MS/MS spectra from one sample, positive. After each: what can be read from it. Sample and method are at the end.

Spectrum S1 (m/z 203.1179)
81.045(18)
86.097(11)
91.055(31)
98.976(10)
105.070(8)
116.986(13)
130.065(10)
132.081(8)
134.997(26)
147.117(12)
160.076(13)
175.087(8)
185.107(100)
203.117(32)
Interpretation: Likely formula C12H14N2O ([M+H]+, ion C12H15N2O+). Eluted at 7.9 min.
Assigned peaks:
203.117: C12H15N2O+ (precursor)
185.107: C12H13N2+ (H2O lost)
175.087: C10H11N2O+ (C2H4 lost)
160.076: C10H10NO+ (C2H5N lost)
147.117: C11H15+ (CN2O lost)
132.081: C9H10N+ (C3H5NO lost)
130.065: C9H8N+ (C3H7NO lost)
105.070: C8H9+ (C4H6N2O lost)
91.055: C7H7+
81.045: C4H5N2+

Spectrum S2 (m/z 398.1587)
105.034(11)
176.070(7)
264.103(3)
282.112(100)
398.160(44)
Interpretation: Not annotated. Eluted at 8.0 min.

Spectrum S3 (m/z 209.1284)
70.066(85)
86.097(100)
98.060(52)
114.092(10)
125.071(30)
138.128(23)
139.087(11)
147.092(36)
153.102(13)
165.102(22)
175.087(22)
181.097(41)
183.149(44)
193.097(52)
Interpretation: Ion formula C11H17N2O2+; adduct and structure open. Another ion of the same compound would help confirm this. Eluted at 8.0 min.
Assigned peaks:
193.097: C10H13N2O2+ (CH4 lost)
181.097: C9H13N2O2+ (C2H4 lost)
175.087: C10H11N2O+ (CH6O lost)
165.102: C9H13N2O+ (C2H4O lost)
153.102: C8H13N2O+ (C3H4O lost)
147.092: C9H11N2+ (C2H6O2 lost)
139.087: C7H11N2O+ (C4H6O lost)
138.128: C9H16N+ (C2HNO2 lost)
125.071: C6H9N2O+ (C5H8O lost)
114.092: C6H12NO+ (C5H5NO lost)
98.060: C5H8NO+
86.097: C5H12N+
70.066: C4H8N+

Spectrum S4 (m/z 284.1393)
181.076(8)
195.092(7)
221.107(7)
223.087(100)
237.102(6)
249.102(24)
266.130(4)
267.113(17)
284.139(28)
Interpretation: Ion formula C16H18N3O2+; adduct and structure open. Eluted at 8.0 min.
Assigned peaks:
284.139: C16H18N3O2+ (precursor)
267.113: C16H15N2O2+ (NH3 lost)
249.102: C16H13N2O+ (H2O + NH3 lost)
237.102: C15H13N2O+ (CH5NO lost)
223.087: C14H11N2O+ (C2H7NO lost)
221.107: C15H13N2+ (CH5NO2 lost)
195.092: C13H11N2+ (C3H7NO2 lost)
181.076: C12H9N2+

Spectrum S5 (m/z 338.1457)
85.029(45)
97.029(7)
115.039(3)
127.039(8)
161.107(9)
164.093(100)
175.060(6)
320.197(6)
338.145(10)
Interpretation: Likely formula C14H19N5O5 ([M+H]+, ion C14H20N5O5+). Class: Purine nucleosides. Eluted at 8.1 min.
Assigned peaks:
338.145: C14H20N5O5+ (precursor)
175.060: C7H11O5+
164.093: C7H10N5+
161.107: C10H13N2+
127.039: C6H7O3+
97.029: C5H5O2+
85.029: C4H5O2+

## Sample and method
Species: Streptomyces scabiei
Mass spectrometer: Q Exactive
Study design: Streptomyces scabiei 87.22 was grown on three media (modified MYM, YMS and OBA) and extracted with ethyl acetate. Medium-only controls were run alongside cultures to separate strain metabolites from medium background.
Genotype: wild type
Extract: ethyl acetate
Strain: 87.22
Medium: modified YMS agar
Data set: Streptomyces scabiei 87.22 MYMm/YMSm/OBA positive and negative ionization mode
